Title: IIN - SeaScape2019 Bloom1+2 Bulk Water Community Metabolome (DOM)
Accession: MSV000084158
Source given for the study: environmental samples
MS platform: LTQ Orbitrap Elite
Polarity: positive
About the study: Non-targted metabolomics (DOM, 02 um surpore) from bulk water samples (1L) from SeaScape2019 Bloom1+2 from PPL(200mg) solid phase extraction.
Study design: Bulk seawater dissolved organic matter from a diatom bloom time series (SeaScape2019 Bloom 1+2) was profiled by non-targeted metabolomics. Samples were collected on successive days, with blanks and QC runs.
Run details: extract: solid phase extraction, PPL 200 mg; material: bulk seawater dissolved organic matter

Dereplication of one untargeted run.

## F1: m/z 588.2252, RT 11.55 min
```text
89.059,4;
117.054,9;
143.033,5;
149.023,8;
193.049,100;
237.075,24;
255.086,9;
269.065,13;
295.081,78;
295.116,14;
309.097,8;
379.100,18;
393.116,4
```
Ion formula probably C26H38NO14+.
Annotated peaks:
m/z 393.116 C19H21O9+
m/z 379.100 C18H19O9+
m/z 309.097 C15H17O7+
m/z 295.116 C15H19O6+
m/z 295.081 C14H15O7+
m/z 269.065 C12H13O7+
m/z 255.086 C12H15O6+
m/z 237.075 C12H13O5+
m/z 193.049 C10H9O4+
m/z 149.023 C8H5O3+
m/z 143.033 C6H7O4+
m/z 117.054 C5H9O3+
m/z 89.059 C4H9O2+

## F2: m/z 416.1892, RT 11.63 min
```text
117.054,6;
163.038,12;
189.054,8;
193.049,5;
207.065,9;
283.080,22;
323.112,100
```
Likely formula C19H26O9 ([M+NH4]+, ion C19H30NO9+). Class: Benzene and substituted derivatives.
Annotated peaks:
m/z 323.112 C16H19O7+
m/z 283.080 C13H15O7+
m/z 207.065 C11H11O4+
m/z 193.049 C10H9O4+
m/z 189.054 C11H9O3+
m/z 163.038 C9H7O3+
m/z 117.054 C5H9O3+

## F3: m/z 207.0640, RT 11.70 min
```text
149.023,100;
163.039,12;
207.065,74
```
Composition C11H11O4+; not identified further. Possibly formed in the source.
Annotated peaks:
m/z 207.065 precursor
m/z 163.039 C9H7O3+
m/z 149.023 C8H5O3+

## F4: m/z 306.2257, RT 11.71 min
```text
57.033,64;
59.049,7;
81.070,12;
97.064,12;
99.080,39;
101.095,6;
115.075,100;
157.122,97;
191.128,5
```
Likely formula C15H28O5 ([M+NH4]+, ion C15H32NO5+).
Candidates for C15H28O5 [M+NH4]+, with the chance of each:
C=CCOCC(C)OCC(C)OCC(C)OCC1CO1 (in silico) (0.09)
C=CCOC(C)COC(C)COC(C)COCC1CO1 (0.04)
something else (0.87)
Annotated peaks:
m/z 157.122 C9H17O2+
m/z 115.075 C6H11O2+
m/z 101.095 C6H13O+
m/z 99.080 C6H11O+
m/z 97.064 C6H9O+
m/z 81.070 C6H9+
m/z 59.049 C3H7O+
m/z 57.033 C3H5O+

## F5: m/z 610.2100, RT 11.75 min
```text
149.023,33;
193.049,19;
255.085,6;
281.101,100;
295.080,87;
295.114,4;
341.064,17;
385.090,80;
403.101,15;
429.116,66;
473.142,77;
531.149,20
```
Likely formula C28H32O14 ([M+NH4]+, ion C28H36NO14+). Class: Carboxylic acids and derivatives.
Annotated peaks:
m/z 531.149 C26H27O12+
m/z 473.142 C24H25O10+
m/z 429.116 C22H21O9+
m/z 403.101 C20H19O9+
m/z 385.090 C20H17O8+
m/z 341.064 C18H13O7+
m/z 295.080 C14H15O7+
m/z 281.101 C14H17O6+
m/z 255.085 C12H15O6+
m/z 193.049 C10H9O4+
m/z 149.023 C8H5O3+

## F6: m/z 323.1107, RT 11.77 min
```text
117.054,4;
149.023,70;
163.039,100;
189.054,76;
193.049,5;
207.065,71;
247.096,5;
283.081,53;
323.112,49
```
Ion formula probably C16H19O7+.
Annotated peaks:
m/z 323.112 precursor
m/z 283.081 C13H15O7+
m/z 247.096 C14H15O4+
m/z 207.065 C11H11O4+
m/z 193.049 C10H9O4+
m/z 189.054 C11H9O3+
m/z 163.039 C9H7O3+
m/z 149.023 C8H5O3+
m/z 117.054 C5H9O3+

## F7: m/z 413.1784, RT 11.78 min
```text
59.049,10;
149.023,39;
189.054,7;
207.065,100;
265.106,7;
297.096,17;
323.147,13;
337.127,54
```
Likely formula C20H28O9 ([M+H]+, ion C20H29O9+). Class: Benzene and substituted derivatives.
Annotated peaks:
m/z 337.127 C17H21O7+
m/z 323.147 C17H23O6+
m/z 297.096 C14H17O7+
m/z 265.106 C14H17O5+
m/z 207.065 C11H11O4+
m/z 189.054 C11H9O3+
m/z 149.023 C8H5O3+
m/z 59.049 C3H7O+

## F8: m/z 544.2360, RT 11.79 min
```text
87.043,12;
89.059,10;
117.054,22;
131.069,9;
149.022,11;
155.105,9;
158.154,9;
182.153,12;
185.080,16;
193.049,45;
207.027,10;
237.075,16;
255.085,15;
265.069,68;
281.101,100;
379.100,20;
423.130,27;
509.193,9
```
Likely formula C25H34O12 ([M+NH4]+, ion C25H38NO12+).
Annotated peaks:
m/z 281.101 C14H17O6+
m/z 265.069 C13H13O6+
m/z 255.085 C12H15O6+
m/z 237.075 C12H13O5+
m/z 193.049 C10H9O4+
m/z 185.080 C9H13O4+
m/z 182.153 C11H20NO+
m/z 158.154 C9H20NO+
m/z 155.105 C9H15O2+
m/z 149.022 C8H5O3+
m/z 131.069 C6H11O3+
m/z 117.054 C5H9O3+
m/z 89.059 C4H9O2+
m/z 87.043 C4H7O2+

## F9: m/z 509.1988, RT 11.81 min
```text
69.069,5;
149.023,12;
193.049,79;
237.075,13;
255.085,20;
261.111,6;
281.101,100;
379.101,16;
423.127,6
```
Composition C25H33O11+; not identified further.
Annotated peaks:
m/z 423.127 C20H23O10+
m/z 379.101 C18H19O9+
m/z 281.101 C14H17O6+
m/z 261.111 C15H17O4+
m/z 255.085 C12H15O6+
m/z 237.075 C12H13O5+
m/z 193.049 C10H9O4+
m/z 149.023 C8H5O3+
m/z 69.069 C5H9+

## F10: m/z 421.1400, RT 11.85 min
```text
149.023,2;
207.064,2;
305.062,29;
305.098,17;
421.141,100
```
Not annotated.

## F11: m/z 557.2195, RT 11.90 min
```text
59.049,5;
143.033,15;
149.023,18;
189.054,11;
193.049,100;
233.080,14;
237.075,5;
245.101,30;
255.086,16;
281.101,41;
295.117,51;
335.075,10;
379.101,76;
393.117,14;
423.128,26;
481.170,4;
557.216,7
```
Ion formula probably C26H37O13+.
Annotated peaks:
m/z 557.216 precursor
m/z 481.170 C23H29O11+
m/z 423.128 C20H23O10+
m/z 393.117 C19H21O9+
m/z 379.101 C18H19O9+
m/z 335.075 C16H15O8+
m/z 295.117 C15H19O6+
m/z 281.101 C14H17O6+
m/z 255.086 C12H15O6+
m/z 245.101 C11H17O6+
m/z 237.075 C12H13O5+
m/z 233.080 C13H13O4+
m/z 193.049 C10H9O4+
m/z 189.054 C11H9O3+
m/z 149.023 C8H5O3+
m/z 143.033 C6H7O4+
m/z 59.049 C3H7O+

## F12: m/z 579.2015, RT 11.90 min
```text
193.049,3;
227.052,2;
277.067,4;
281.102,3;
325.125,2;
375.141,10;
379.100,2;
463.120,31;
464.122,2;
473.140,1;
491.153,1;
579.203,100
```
Likely formula C26H36O13 ([M+Na]+, ion C26H36NaO13+).
Annotated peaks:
m/z 579.203 precursor
m/z 491.153 C24H27O11+
m/z 473.140 C22H26NaO10+
m/z 463.120 C20H24NaO11+
m/z 379.100 C18H19O9+
m/z 375.141 C18H24NaO7+
m/z 325.125 C14H22NaO7+
m/z 281.102 C14H17O6+
m/z 277.067 C12H14NaO6+
m/z 227.052 C8H12NaO6+
m/z 193.049 C10H9O4+

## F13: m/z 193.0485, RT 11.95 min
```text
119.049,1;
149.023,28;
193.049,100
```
Composition C10H9O4+; not identified further.
Candidates, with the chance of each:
4-[(2-hydroxyethoxy)carbonyl]benzoic acid, O=C(O)c1ccc(C(=O)OCCO)cc1 as [M+H-H2O]+ (0.14)
3,4-dihydro-2,5-benzodioxocine-1,6-dione, O=C1OCCOC(=O)c2ccccc21 as [M+H]+ (0.09)
3,6-dioxabicyclo[6.3.1]dodeca-1(12),8,10-triene-2,7-dione, O=C1OCCOC(=O)c2cccc1c2 as [M+H]+ (0.07)
3,6-dioxabicyclo[6.2.2]dodeca-1(10),8,11-triene-2,7-dione, O=C1OCCOC(=O)c2ccc1cc2 as [M+H]+ (0.05)
something else (0.65)
Annotated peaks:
m/z 193.049 precursor
m/z 149.023 C8H5O3+
m/z 119.049 C8H7O+

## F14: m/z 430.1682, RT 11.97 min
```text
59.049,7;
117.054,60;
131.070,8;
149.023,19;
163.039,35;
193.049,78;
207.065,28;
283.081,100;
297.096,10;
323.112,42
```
Likely formula C19H24O10 ([M+NH4]+, ion C19H28NO10+).
Annotated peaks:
m/z 323.112 C16H19O7+
m/z 297.096 C14H17O7+
m/z 283.081 C13H15O7+
m/z 207.065 C11H11O4+
m/z 193.049 C10H9O4+
m/z 163.039 C9H7O3+
m/z 149.023 C8H5O3+
m/z 131.070 C6H11O3+
m/z 117.054 C5H9O3+
m/z 59.049 C3H7O+

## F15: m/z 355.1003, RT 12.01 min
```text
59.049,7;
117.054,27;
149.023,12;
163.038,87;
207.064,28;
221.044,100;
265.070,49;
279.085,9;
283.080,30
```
Composition C16H19O9+; not identified further.
Annotated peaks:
m/z 283.080 C13H15O7+
m/z 279.085 C14H15O6+
m/z 265.070 C13H13O6+
m/z 221.044 C11H9O5+
m/z 207.064 C11H11O4+
m/z 163.038 C9H7O3+
m/z 149.023 C8H5O3+
m/z 117.054 C5H9O3+
m/z 59.049 C3H7O+

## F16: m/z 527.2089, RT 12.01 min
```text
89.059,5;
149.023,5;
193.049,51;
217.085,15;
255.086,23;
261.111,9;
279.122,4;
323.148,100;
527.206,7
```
Composition C25H35O12+; not identified further. This ion alone may not settle the call.
Annotated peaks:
m/z 527.206 precursor
m/z 323.148 C17H23O6+
m/z 279.122 C15H19O5+
m/z 261.111 C15H17O4+
m/z 255.086 C12H15O6+
m/z 217.085 C13H13O3+
m/z 193.049 C10H9O4+
m/z 149.023 C8H5O3+
m/z 89.059 C4H9O2+

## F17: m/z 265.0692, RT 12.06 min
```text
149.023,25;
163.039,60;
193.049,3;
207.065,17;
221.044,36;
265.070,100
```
Composition C13H13O6+; not identified further.
Annotated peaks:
m/z 265.070 precursor
m/z 221.044 C11H9O5+
m/z 207.065 C11H11O4+
m/z 193.049 C10H9O4+
m/z 163.039 C9H7O3+
m/z 149.023 C8H5O3+

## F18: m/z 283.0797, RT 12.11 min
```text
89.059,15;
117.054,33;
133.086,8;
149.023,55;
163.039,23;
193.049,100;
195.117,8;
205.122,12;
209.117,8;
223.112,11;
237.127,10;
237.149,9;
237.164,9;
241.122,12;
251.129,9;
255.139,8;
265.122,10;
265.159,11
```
Likely formula C13H14O7 ([M+H]+, ion C13H15O7+). Class: Benzene and substituted derivatives.
Annotated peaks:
m/z 193.049 C10H9O4+
m/z 163.039 C9H7O3+
m/z 149.023 C8H5O3+
m/z 117.054 C5H9O3+
m/z 89.059 C4H9O2+

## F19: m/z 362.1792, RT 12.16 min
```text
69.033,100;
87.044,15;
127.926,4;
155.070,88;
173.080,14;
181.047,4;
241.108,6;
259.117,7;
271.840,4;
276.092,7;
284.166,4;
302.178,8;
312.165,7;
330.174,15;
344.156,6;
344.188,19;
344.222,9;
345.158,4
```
Likely formula C16H24O8 ([M+NH4]+, ion C16H28NO8+).
Candidates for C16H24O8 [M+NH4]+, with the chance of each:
CC1CC(=O)OC(C)CC(=O)OC(C)CC(=O)OC(C)CC(=O)O1 (0.48)
CC=CC(=O)OC(C)CC(=O)OC(C)CC(=O)OC(C)CC(=O)O (in silico) (0.03)
something else (0.49)
Annotated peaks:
m/z 259.117 C12H19O6+
m/z 173.080 C8H13O4+
m/z 155.070 C8H11O3+
m/z 87.044 C4H7O2+
m/z 69.033 C4H5O+

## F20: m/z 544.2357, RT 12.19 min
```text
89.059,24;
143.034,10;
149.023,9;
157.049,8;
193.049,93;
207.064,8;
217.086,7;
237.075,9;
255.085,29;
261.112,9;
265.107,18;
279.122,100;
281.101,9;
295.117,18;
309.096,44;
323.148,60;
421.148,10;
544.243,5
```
Likely formula C25H34O12 ([M+NH4]+, ion C25H38NO12+).
Annotated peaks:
m/z 544.243 precursor
m/z 323.148 C17H23O6+
m/z 309.096 C15H17O7+
m/z 295.117 C15H19O6+
m/z 281.101 C14H17O6+
m/z 279.122 C15H19O5+
m/z 265.107 C14H17O5+
m/z 261.112 C15H17O4+
m/z 255.085 C12H15O6+
m/z 237.075 C12H13O5+
m/z 217.086 C13H13O3+
m/z 207.064 C11H11O4+
m/z 193.049 C10H9O4+
m/z 157.049 C7H9O4+
m/z 149.023 C8H5O3+
m/z 143.034 C6H7O4+
m/z 89.059 C4H9O2+

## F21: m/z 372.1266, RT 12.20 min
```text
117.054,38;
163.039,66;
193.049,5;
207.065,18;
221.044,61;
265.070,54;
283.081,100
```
Likely formula C16H18O9 ([M+NH4]+, ion C16H22NO9+).
Annotated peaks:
m/z 283.081 C13H15O7+
m/z 265.070 C13H13O6+
m/z 221.044 C11H9O5+
m/z 207.065 C11H11O4+
m/z 193.049 C10H9O4+
m/z 163.039 C9H7O3+
m/z 117.054 C5H9O3+

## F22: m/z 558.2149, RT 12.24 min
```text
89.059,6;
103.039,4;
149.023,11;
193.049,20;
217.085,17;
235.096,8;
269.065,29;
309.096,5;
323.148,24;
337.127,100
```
Likely formula C25H32O13 ([M+NH4]+, ion C25H36NO13+).
Annotated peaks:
m/z 337.127 C17H21O7+
m/z 323.148 C17H23O6+
m/z 309.096 C15H17O7+
m/z 269.065 C12H13O7+
m/z 235.096 C13H15O4+
m/z 217.085 C13H13O3+
m/z 193.049 C10H9O4+
m/z 149.023 C8H5O3+
m/z 103.039 C4H7O3+
m/z 89.059 C4H9O2+

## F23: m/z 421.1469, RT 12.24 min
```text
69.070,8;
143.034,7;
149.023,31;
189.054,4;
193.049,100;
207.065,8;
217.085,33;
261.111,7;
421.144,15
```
Ion formula probably C21H25O9+.
Annotated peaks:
m/z 421.144 precursor
m/z 261.111 C15H17O4+
m/z 217.085 C13H13O3+
m/z 207.065 C11H11O4+
m/z 193.049 C10H9O4+
m/z 189.054 C11H9O3+
m/z 149.023 C8H5O3+
m/z 143.034 C6H7O4+
m/z 69.070 C5H9+

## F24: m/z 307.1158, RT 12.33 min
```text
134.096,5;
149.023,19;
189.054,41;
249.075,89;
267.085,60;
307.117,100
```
Ion formula probably C16H19O6+.
Annotated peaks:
m/z 307.117 precursor
m/z 267.085 C13H15O6+
m/z 249.075 C13H13O5+
m/z 189.054 C11H9O3+
m/z 149.023 C8H5O3+

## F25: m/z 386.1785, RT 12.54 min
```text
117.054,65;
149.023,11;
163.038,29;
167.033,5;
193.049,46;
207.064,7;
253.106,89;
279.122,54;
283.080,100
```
Likely formula C18H24O8 ([M+NH4]+, ion C18H28NO8+). Class: Benzene and substituted derivatives.
Annotated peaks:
m/z 283.080 C13H15O7+
m/z 279.122 C15H19O5+
m/z 253.106 C13H17O5+
m/z 207.064 C11H11O4+
m/z 193.049 C10H9O4+
m/z 167.033 C8H7O4+
m/z 163.038 C9H7O3+
m/z 149.023 C8H5O3+
m/z 117.054 C5H9O3+

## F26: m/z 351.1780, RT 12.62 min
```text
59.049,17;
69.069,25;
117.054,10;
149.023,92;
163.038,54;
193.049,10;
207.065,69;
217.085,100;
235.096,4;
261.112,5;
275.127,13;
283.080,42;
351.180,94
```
Ion formula probably C19H27O6+. Class: Benzene and substituted derivatives.
Annotated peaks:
m/z 351.180 precursor
m/z 275.127 C16H19O4+
m/z 261.112 C15H17O4+
m/z 235.096 C13H15O4+
m/z 217.085 C13H13O3+
m/z 207.065 C11H11O4+
m/z 193.049 C10H9O4+
m/z 163.038 C9H7O3+
m/z 149.023 C8H5O3+
m/z 117.054 C5H9O3+
m/z 69.069 C5H9+
m/z 59.049 C3H7O+

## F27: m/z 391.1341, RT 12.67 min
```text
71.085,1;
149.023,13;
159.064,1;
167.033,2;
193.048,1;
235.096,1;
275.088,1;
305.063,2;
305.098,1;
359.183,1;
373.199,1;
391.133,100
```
Likely formula C18H24O8 ([M+Na]+, ion C18H24NaO8+).
Candidates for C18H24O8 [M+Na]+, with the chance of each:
O=C1OCCOCCOCCOCCOCCOC(=O)c2cccc1c2 (0.07)
CC(C)(CO)COC(=O)c1ccc(C(=O)OCC(C)(CO)C(=O)O)cc1 (in silico) (0.04)
something else (0.89)
Annotated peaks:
m/z 391.133 precursor
m/z 305.098 C14H18NaO6+
m/z 305.063 C13H14NaO7+
m/z 275.088 C13H16NaO5+
m/z 235.096 C13H15O4+
m/z 193.048 C10H9O4+
m/z 167.033 C8H7O4+
m/z 159.064 C7H11O4+
m/z 149.023 C8H5O3+
m/z 71.085 C5H11+

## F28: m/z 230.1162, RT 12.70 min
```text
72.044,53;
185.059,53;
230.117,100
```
Likely formula C14H15NO2 ([M+H]+, ion C14H16NO2+).
Candidates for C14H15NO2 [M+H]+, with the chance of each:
Cc1oc(-c2ccccc2)cc1C(=O)N(C)C (in silico) (0.15)
something else (0.85)
Annotated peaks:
m/z 230.117 precursor
m/z 185.059 C12H9O2+
m/z 72.044 C3H6NO+

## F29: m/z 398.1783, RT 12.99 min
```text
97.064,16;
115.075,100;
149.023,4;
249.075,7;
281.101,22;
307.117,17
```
Likely formula C19H24O8 ([M+NH4]+, ion C19H28NO8+).
Annotated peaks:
m/z 307.117 C16H19O6+
m/z 281.101 C14H17O6+
m/z 249.075 C13H13O5+
m/z 149.023 C8H5O3+
m/z 115.075 C6H11O2+
m/z 97.064 C6H9O+
